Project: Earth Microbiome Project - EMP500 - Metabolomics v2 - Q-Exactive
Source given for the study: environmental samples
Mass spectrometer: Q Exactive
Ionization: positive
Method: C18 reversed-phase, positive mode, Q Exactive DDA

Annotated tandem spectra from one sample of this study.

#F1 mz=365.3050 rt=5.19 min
strong (>30%): 57.070 [C4H9+] 67.055 [C5H7+] 69.070 [C5H9+] 79.054 [C6H7+] 81.070 [C6H9+] 83.086 [C6H11+] 85.065 [C5H9O+] 93.070 [C7H9+] 95.085 [C7H11+] 107.085 [C8H11+] 109.101 [C8H13+] 121.101 135.117 347.294 [C23H39O2+ (H2O lost)] 365.303 [C23H41O3+ (precursor)]
medium (5-30%): 55.055 [C4H7+] 71.049 [C4H7O+] 71.086 [C5H11+] 91.054 [C7H7+] 97.065 [C6H9O+] 97.101 [C7H13+] 105.070 [C8H9+] 111.080 [C7H11O+] 119.085 [C9H11+] 123.117 [C9H15+] 127.112 131.085 133.101 137.096 [C9H13O+] 145.101 147.117 149.132 [C11H17+] 163.112 173.132 [C13H17+ (C10H24O3 lost)] 273.185 329.284 [C23H37O+ (2 H2O lost)]
ID: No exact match. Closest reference: FA 18:2;O ([M+H]+ 297.2424), shifted by +68.0626 (+C5H8). 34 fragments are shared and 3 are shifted. That gives C23H40O3 ([M+H]+). The scaffold is a hypothesis.

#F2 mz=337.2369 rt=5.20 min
strong (>30%): 55.055 [C4H7+] 57.070 67.055 [C5H7+] 81.070 [C6H9+] 83.086 [C6H11+] 85.065 [C5H9O+] 93.070 [C7H9+] 95.086 [C7H11+] 97.101 [C7H13+] 107.086 [C8H11+] 109.065 [C7H9O+] 109.101 [C8H13+] 125.096 [C8H13O+] 235.169 319.227 [C20H31O3+ (H2O lost)] 337.235 [C20H33O4+ (precursor)]
medium (5-30%): 69.070 [C5H9+] 71.086 79.054 [C6H7+] 97.065 [C6H9O+] 111.080 [C7H11O+] 119.086 [C9H11+] 121.101 123.080 [C8H11O+] 123.117 [C9H15+] 133.101 135.081 [C9H11O+] 135.117 147.117 153.127 [C10H17O+ (C10H16O3 lost)] 161.133 165.127 [C11H17O+ (C9H16O3 lost)] 167.143 [C11H19O+ (C9H14O3 lost)] 177.127 [C12H17O+ (C8H16O3 lost)] 179.143 [C12H19O+ (C8H14O3 lost)] 189.112
ID: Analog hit: FA 18:3;O2 | [M+H-H2O]+ | delta +44.0262 | +C2H4O. 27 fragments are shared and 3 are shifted. Ion formula C20H33O4+. The formula is firmer than the structure.

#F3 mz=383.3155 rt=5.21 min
strong (>30%): 57.070 [C4H9+] 67.055 [C5H7+] 69.070 [C5H9+] 71.086 [C5H11+] 81.070 [C6H9+] 83.086 [C6H11+] 93.070 [C7H9+] 95.085 [C7H11+] 107.086 [C8H11+] 109.101 [C8H13+] 121.101 135.117 347.294 [C23H39O2+ (2 H2O lost)] 365.305
medium (5-30%): 55.055 [C4H7+] 79.054 [C6H7+] 83.049 [C5H7O+] 97.065 [C6H9O+] 97.101 [C7H13+] 105.070 [C8H9+] 119.085 [C9H11+] 123.117 [C9H15+] 127.112 131.085 133.101 141.127 147.117 149.132 [C11H17+] 163.148 [C12H19+] 169.159 173.132 [C13H17+] 183.174 197.154 211.169 231.159 329.284 [C23H37O+ (3 H2O lost)]
ID: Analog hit: FA 18:1;O2 | [M+H]+ | delta +68.0626 | +C5H8. 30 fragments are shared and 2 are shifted. Likely C23H42O4, observed as [M+H]+. The scaffold is a hypothesis.

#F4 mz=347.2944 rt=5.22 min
strong (>30%): 81.070 [C6H9+] 93.070 [C7H9+] 95.085 [C7H11+] 107.085 [C8H11+] 121.101 347.294 [C23H39O2+ (precursor)]
medium (5-30%): 55.055 [C4H7+] 57.070 [C4H9+] 67.055 [C5H7+] 69.070 [C5H9+] 71.086 [C5H11+] 79.054 [C6H7+] 83.086 [C6H11+] 91.054 [C7H7+] 105.070 [C8H9+] 109.101 [C8H13+] 119.086 [C9H11+] 123.117 [C9H15+] 127.112 [C8H15O+] 131.086 133.101 135.117 145.101 147.117 149.132 [C11H17+ (C12H22O2 lost)] 163.148 [C12H19+ (C11H20O2 lost)] 177.164 [C13H21+ (C10H18O2 lost)] 185.133 [C14H17+ (C9H22O2 lost)] 191.179 [C14H23+ (C9H16O2 lost)] 205.158 [C14H21O+ (C9H18O lost)] 205.195 [C15H25+ (C8H14O2 lost)] 249.185 [C16H25O2+ (C7H14 lost)] 263.200 [C17H27O2+ (C6H12 lost)] 329.284 [C23H37O+ (H2O lost)]
weak (<5%): 97.065 [C6H9O+] 97.101 [C7H13+]
ID: Ion formula C23H39O2+; adduct and structure open. Confidence 0.99.

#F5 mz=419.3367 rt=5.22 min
strong (>30%): 57.070 [C4H9+] 67.055 [C5H7+] 69.070 [C5H9+] 81.070 [C6H9+] 95.086 [C7H11+] 107.086 [C8H11+] 109.101 [C8H13+] 121.101 135.117 347.295 [C23H39O2+ (H8O4 lost)] 365.306 [C23H41O3+ (3 H2O lost)]
medium (5-30%): 55.055 [C4H7+] 71.049 [C4H7O+] 71.086 [C5H11+] 79.054 [C6H7+] 83.086 [C6H11+] 85.065 [C5H9O+] 93.070 [C7H9+] 97.065 [C6H9O+] 97.101 [C7H13+] 99.081 [C6H11O+] 105.070 [C8H9+] 119.085 [C9H11+] 123.117 [C9H15+] 127.112 [C8H15O+] 131.086 133.101 147.117 149.133 [C11H17+] 163.148 [C12H19+] 181.159 [C12H21O+] 185.132 [C14H17+] 195.138 [C12H19O2+] 207.174 [C14H23O+] 235.169 329.284 [C23H37O+ (H10O5 lost)]
ID: Likely formula C23H46O6 ([M+H]+, ion C23H47O6+). Likely class: Fatty Acyls. Confidence 0.93.
Possible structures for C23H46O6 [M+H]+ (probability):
- 9,10,12,13-tetrahydroxytricosanoic acid, CCCCCCCCCCC(O)C(O)CC(O)C(O)CCCCCCCC(=O)O 0.11
- CCCCCCCC(O)C(O)CCC(O)C(O)CCCCCCCCCC(=O)O (in silico) 0.07
- none of these 0.82

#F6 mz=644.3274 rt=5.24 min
strong (>30%): 69.034 [C4H5O+] 81.034 [C5H5O+] 97.028 [C5H5O2+] 127.039 [C6H7O3+] 133.101 147.117 173.044 [C7H9O5+] 189.164 [C14H21+] 213.164 [C16H21+] 231.174 [C16H23O+]
medium (5-30%): 67.055 [C5H7+] 79.054 [C6H7+] 81.070 [C6H9+] 85.028 [C4H5O2+] 91.054 [C7H7+] 93.070 [C7H9+] 95.085 [C7H11+] 99.044 [C5H7O2+] 101.023 [C4H5O3+] 105.070 [C8H9+] 107.085 [C8H11+] 109.028 [C6H5O2+] 109.101 [C8H13+] 119.085 [C9H11+] 121.101 131.086 135.117 145.101 147.080 [C10H11O+] 157.101 [C12H13+] 171.117 [C13H15+] 187.061 [C8H11O5+] 187.149 [C14H19+] 203.180 [C15H23+] 305.211 [C19H29O3+] 333.206 [C20H29O4+]
ID: Likely formula C31H46O13 ([M+NH4]+, ion C31H50NO13+). Confidence 0.92.

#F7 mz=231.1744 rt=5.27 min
strong (>30%): 231.174 [C16H23O+ (precursor)]
medium (5-30%): 91.054 [C7H7+ (C9H16O lost)] 105.070 [C8H9+ (C8H14O lost)] 119.085 [C9H11+ (C7H12O lost)] 129.070 [C10H9+ (C6H14O lost)] 131.085 133.101 143.086 [C11H11+ (C5H12O lost)] 145.101 147.080 [C10H11O+ (C6H12 lost)] 147.117 157.101 [C12H13+ (C4H10O lost)] 171.117 [C13H15+ (C3H8O lost)] 187.148 [C14H19+ (C2H4O lost)] 213.164 [C16H21+ (H2O lost)]
weak (<5%): 57.070 67.055 [C5H7+ (C11H16O lost)] 79.054 [C6H7+ (C10H16O lost)] 81.070 [C6H9+ (C10H14O lost)] 93.070 [C7H9+ (C9H14O lost)] 95.085 [C7H11+ (C9H12O lost)] 107.085 [C8H11+ (C8H12O lost)] 109.101 [C8H13+ (C8H10O lost)] 117.070 [C9H9+ (C7H14O lost)] 121.101 149.096 [C10H13O+ (C6H10 lost)] 159.117 [C12H15+ (C4H8O lost)] 161.096 [C11H13O+ (C5H10 lost)] 161.132 [C12H17+ (C4H6O lost)] 173.132 [C13H17+ (C3H6O lost)] 175.112 [C12H15O+ (C4H8 lost)] 175.148 [C13H19+ (C3H4O lost)] 185.132 [C14H17+ (C2H6O lost)] 189.128 [C13H17O+ (C3H6 lost)] 189.163 [C14H21+ (C2H2O lost)] 203.180 [C15H23+ (CO lost)]
ID: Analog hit: 5-hydroxyculmorin | CC1(C)C(O)CCC2(C)C3C(O)CC2(C)C(O)C31 | [M+H-2H2O]+ | delta +12.0000 | +C. (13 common, 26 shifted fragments) Ion formula C16H23O+. The scaffold is a hypothesis. Possibly an in-source product of F6.

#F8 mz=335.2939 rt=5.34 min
strong (>30%): 57.070 [C4H9+] 67.055 [C5H7+] 81.070 [C6H9+] 93.070 [C7H9+] 95.085 [C7H11+] 107.085 [C8H11+] 109.101 [C8H13+] 121.101 335.295 [C22H39O2+ (precursor)]
medium (5-30%): 55.055 [C4H7+] 57.034 69.070 [C5H9+] 71.086 [C5H11+] 79.054 [C6H7+] 83.086 [C6H11+] 85.065 [C5H9O+] 91.054 [C7H7+] 97.101 [C7H13+] 105.070 [C8H9+] 111.080 [C7H11O+] 119.085 [C9H11+] 123.117 [C9H15+] 127.112 [C8H15O+] 131.086 133.101 135.117 137.132 [C10H17+ (C12H22O2 lost)] 145.101 147.117 149.132 [C11H17+ (C11H22O2 lost)] 159.117 [C12H15+ (C10H24O2 lost)] 161.133 [C12H17+ (C10H22O2 lost)] 173.132 [C13H17+ (C9H22O2 lost)] 261.220 [C18H29O+ (C4H10O lost)] 317.209 317.283 [C22H37O+ (H2O lost)]
ID: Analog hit: FA 18:2;O | [M+H-H2O]+ | delta +56.0626 | +C4H8. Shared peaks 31, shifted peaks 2. Ion formula C22H39O2+. Reads as C4H8 more (longer chain). The link is tentative.

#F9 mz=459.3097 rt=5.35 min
strong (>30%): 71.086 [C5H11+]
medium (5-30%): 81.070 [C6H9+] 93.070 [C7H9+] 99.080 [C6H11O+] 107.085 [C8H11+] 145.101 163.148 [C12H19+] 173.096 [C12H13O+] 225.127 [C16H17O+] 243.138 [C16H19O2+] 395.296 413.305 [C27H41O3+ (CH2O2 lost)] 423.289 [C28H39O3+ (2 H2O lost)] 441.300 [C28H41O4+ (H2O lost)]
weak (<5%): 95.085 [C7H11+] 121.101 139.075 [C8H11O2+] 159.116 213.128 [C15H17O+] 215.143 [C15H19O+] 411.290
ID: Ion formula C28H43O5+; adduct and structure open. Confidence 0.99.

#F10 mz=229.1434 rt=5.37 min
strong (>30%): 67.055 [C5H7+ (C7H14O4 lost)] 109.101 [C8H13+ (C4H8O4 lost)] 229.142 [C12H21O4+ (precursor)]
medium (5-30%): 57.034 [C3H5O+ (C9H16O3 lost)] 81.070 [C6H9+ (C6H12O4 lost)] 83.086 [C6H11+ (C6H10O4 lost)] 95.085 [C7H11+ (C5H10O4 lost)] 119.085 [C9H11+ (C3H10O4 lost)] 137.096 [C9H13O+ (C3H8O3 lost)] 155.106 [C9H15O2+ (C3H6O2 lost)] 173.117 [C9H17O3+ (C3H4O lost)]
weak (<5%): 59.050 [C3H7O+ (C9H14O3 lost)] 71.049 91.054 [C7H7+ (C5H14O4 lost)] 93.070 111.080 [C7H11O+ (C5H10O3 lost)]
ID: Likely formula C12H20O4 ([M+H]+, ion C12H21O4+). Confidence 0.96.

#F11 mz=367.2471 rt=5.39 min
strong (>30%): 55.055 [C4H7+] 67.055 [C5H7+] 71.086 [C5H11+] 79.054 [C6H7+] 81.070 [C6H9+] 93.070 [C7H9+] 95.085 [C7H11+] 97.101 [C7H13+] 99.080 [C6H11O+] 107.085 [C8H11+] 109.101 [C8H13+] 125.096 [C8H13O+] 275.200 [C18H27O2+ (C3H8O3 lost)] 293.211 [C18H29O3+ (C3H6O2 lost)] 367.246 [C21H35O5+ (precursor)]
medium (5-30%): 57.034 [C3H5O+] 57.070 [C4H9+] 69.070 [C5H9+] 83.049 [C5H7O+] 83.086 [C6H11+] 91.054 [C7H7+] 95.049 [C6H7O+] 105.070 [C8H9+] 111.080 [C7H11O+] 119.085 [C9H11+] 121.101 123.117 [C9H15+] 131.085 133.101 135.117 139.112 [C9H15O+] 147.117 151.112 [C10H15O+] 177.127 [C12H17O+ (C9H18O4 lost)] 189.112 [C9H17O4+ (C12H18O lost)] 349.310
ID: Ion formula C21H35O5+; adduct and structure open. Confidence 0.96.

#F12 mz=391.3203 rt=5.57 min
strong (>30%): 57.070 [C4H9+] 67.055 [C5H7+] 69.070 [C5H9+] 71.086 [C5H11+] 81.070 [C6H9+] 93.070 [C7H9+] 95.085 [C7H11+] 105.070 [C8H9+] 107.085 [C8H11+] 109.101 [C8H13+] 119.085 [C9H11+] 121.101 133.101 147.117 373.310 [C25H41O2+ (H2O lost)] 391.319 [C25H43O3+ (precursor)]
medium (5-30%): 55.055 [C4H7+] 79.054 [C6H7+] 83.086 [C6H11+] 85.101 [C6H13+] 91.054 [C7H7+] 97.065 [C6H9O+] 97.101 [C7H13+] 123.117 [C9H15+] 131.086 135.117 137.132 [C10H17+] 145.101 151.112 [C10H15O+] 155.143 [C10H19O+] 161.132 [C12H17+] 165.127 [C11H17O+] 215.127 229.143 337.288 [C25H37+ (3 H2O lost)] 355.300 [C25H39O+ (2 H2O lost)]
ID: Ion formula C25H43O3+; adduct and structure open. Confidence 0.99.

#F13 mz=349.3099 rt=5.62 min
strong (>30%): 57.070 [C4H9+] 67.055 [C5H7+] 81.070 [C6H9+] 93.070 [C7H9+] 95.085 [C7H11+] 109.101 [C8H13+] 121.101 349.310 [C23H41O2+ (precursor)]
medium (5-30%): 55.055 [C4H7+] 69.070 [C5H9+] 71.049 [C4H7O+] 71.086 [C5H11+] 79.054 [C6H7+] 83.086 [C6H11+] 85.065 [C5H9O+] 91.054 [C7H7+] 97.065 [C6H9O+] 97.101 [C7H13+] 105.070 [C8H9+] 107.085 [C8H11+] 111.080 [C7H11O+] 119.085 [C9H11+] 123.117 [C9H15+] 127.112 [C8H15O+] 131.086 133.101 135.117 137.132 [C10H17+] 141.127 [C9H17O+] 145.101 147.117 149.132 [C11H17+] 161.132 [C12H17+ (C11H24O2 lost)] 163.148 [C12H19+ (C11H22O2 lost)] 165.127 [C11H17O+ (C12H24O lost)] 331.299 [C23H39O+ (H2O lost)]
ID: Ion formula C23H41O2+; adduct and structure open. Confidence 1.00.

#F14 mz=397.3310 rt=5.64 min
strong (>30%): 67.055 [C5H7+] 81.070 [C6H9+] 95.085 [C7H11+] 109.101 [C8H13+] 137.060 [C8H9O2+] 351.325 [C23H43O2+ (CH2O2 lost)]
medium (5-30%): 55.055 [C4H7+] 57.070 [C4H9+] 69.070 [C5H9+] 71.049 [C4H7O+] 71.086 [C5H11+] 83.086 [C6H11+] 85.065 [C5H9O+] 93.070 [C7H9+] 97.101 [C7H13+] 107.086 [C8H11+] 111.044 [C6H7O2+] 111.117 [C8H15+] 119.086 [C9H11+] 121.101 123.117 [C9H15+] 133.101 135.117 137.132 [C10H17+] 141.127 [C9H17O+] 147.117 149.132 [C11H17+] 151.148 [C11H19+] 161.132 [C12H17+] 179.144 [C12H19O+] 203.179 [C15H23+ (C9H22O4 lost)] 277.179 295.190 333.315 [C23H41O+ (CH2O2 + H2O lost)] 379.322 397.334 [C24H45O4+ (precursor)]
ID: Ion formula C24H45O4+; adduct and structure open. Confidence 0.97.

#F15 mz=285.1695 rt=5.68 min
strong (>30%): 57.034 [C3H5O+] 67.054 [C5H7+] 79.054 [C6H7+] 81.034 [C5H5O+] 81.070 [C6H9+] 83.086 [C6H11+] 85.029 [C4H5O2+] 91.054 [C7H7+ (C8H18O5 lost)] 93.070 [C7H9+ (C8H16O5 lost)] 95.049 [C6H7O+ (C9H18O4 lost)] 95.085 [C7H11+ (C8H14O5 lost)] 105.070 [C8H9+ (C7H16O5 lost)] 107.085 [C8H11+ (C7H14O5 lost)] 119.086 [C9H11+ (C6H14O5 lost)] 129.070 [C10H9+ (C5H16O5 lost)] 131.085 133.101 147.117 157.101 [C12H13+ (C3H12O5 lost)] 175.112 [C12H15O+ (C3H10O4 lost)] 193.122 [C12H17O2+ (C3H8O3 lost)] 211.132 [C12H19O3+ (C3H6O2 lost)] 267.210 285.169 [C15H25O5+ (precursor)]
medium (5-30%): 69.070 [C5H9+] 83.049 [C5H7O+] 109.065 [C7H9O+ (C8H16O4 lost)] 111.080 [C7H11O+ (C8H14O4 lost)] 121.101 135.080 [C9H11O+ (C6H14O4 lost)] 145.101 149.096 [C10H13O+ (C5H12O4 lost)] 151.112 [C10H15O+ (C5H10O4 lost)] 159.117 [C12H15+ (C3H10O5 lost)] 165.127 [C11H17O+ (C4H8O4 lost)] 201.164
ID: Likely formula C15H24O5 ([M+H]+, ion C15H25O5+). Likely class: Fatty Acyls. Confidence 0.72.
Possible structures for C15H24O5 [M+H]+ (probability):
- O=C(CCCCCCCc1ccco1)OCC(O)CO (in silico) 0.11
- CCC=CCC1C(=O)CCC1CC(=O)OCC(O)CO 0.10
- none of these 0.79

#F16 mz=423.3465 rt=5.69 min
strong (>30%): 57.070 [C4H9+] 67.055 [C5H7+] 69.070 [C5H9+] 71.086 [C5H11+] 79.054 [C6H7+] 81.070 [C6H9+] 83.086 [C6H11+] 91.054 [C7H7+] 93.070 [C7H9+] 95.085 [C7H11+] 97.065 [C6H9O+] 105.070 [C8H9+] 107.085 [C8H11+] 109.101 [C8H13+] 119.085 [C9H11+] 121.101 131.085 133.101 135.117 145.101 147.117 185.132 [C14H17+] 369.315 [C26H41O+ (3 H2O lost)] 387.326 [C26H43O2+ (2 H2O lost)] 405.336 [C26H45O3+ (H2O lost)]
medium (5-30%): 85.101 [C6H13+] 97.101 [C7H13+] 123.080 [C8H11O+] 123.117 [C9H15+] 157.101 [C12H13+] 159.117 [C12H15+] 161.132 [C12H17+] 175.112 [C12H15O+] 189.127 [C13H17O+] 199.148 [C15H19+] 351.304 [C26H39+ (H8O4 lost)]
ID: Ion formula C26H47O4+; adduct and structure open. Confidence 0.93.

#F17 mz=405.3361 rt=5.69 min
strong (>30%): 57.070 [C4H9+] 67.055 [C5H7+] 71.086 [C5H11+] 81.070 [C6H9+] 91.054 [C7H7+] 93.070 [C7H9+] 95.085 [C7H11+] 105.070 [C8H9+] 107.085 [C8H11+] 109.101 [C8H13+] 119.085 [C9H11+] 121.101 133.101 135.117 147.117 387.326 405.336 [C26H45O3+ (precursor)]
medium (5-30%): 69.070 [C5H9+] 79.054 [C6H7+] 83.086 [C6H11+] 85.101 97.065 123.080 123.117 [C9H15+] 131.085 145.101 157.101 [C12H13+] 159.117 [C12H15+] 161.132 [C12H17+] 171.117 [C13H15+] 175.112 185.132 [C14H17+] 189.127 207.138 351.305 369.315
ID: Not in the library, but it fragments like Methyl Deoxycholate (COC(=O)CCC(C)C1CCC2C3CCC4CC(O)CCC4(C)C3CC(O)C12C) offset by -1.9793 = +CH2 -O. (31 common, 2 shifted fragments) That gives C26H44O3 ([M+H]+). The formula is firmer than the structure. Co-elutes with F16, which gives this ion as a fragment: possibly formed in the source.

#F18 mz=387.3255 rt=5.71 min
strong (>30%): 81.070 [C6H9+] 93.070 [C7H9+] 95.085 [C7H11+] 107.085 [C8H11+] 121.101 387.325 [C26H43O2+ (precursor)]
medium (5-30%): 57.070 [C4H9+] 67.055 [C5H7+] 69.070 [C5H9+] 71.086 [C5H11+] 79.054 [C6H7+] 83.086 [C6H11+] 85.101 [C6H13+] 91.054 [C7H7+] 97.065 [C6H9O+] 97.101 [C7H13+] 105.070 [C8H9+] 109.101 [C8H13+] 119.085 [C9H11+] 123.117 [C9H15+] 131.085 133.101 135.117 145.101 147.117 149.096 [C10H13O+] 149.132 [C11H17+] 157.101 [C12H13+] 159.117 [C12H15+] 161.132 [C12H17+] 185.132 [C14H17+] 199.148 [C15H19+ (C11H24O2 lost)] 219.211 [C16H27+ (C10H16O2 lost)] 233.226 [C17H29+ (C9H14O2 lost)] 351.304 [C26H39+ (2 H2O lost)] 369.314 [C26H41O+ (H2O lost)]
ID: Ion formula C26H43O2+; adduct and structure open. Confidence 0.99. May be an in-source fragment of F16.
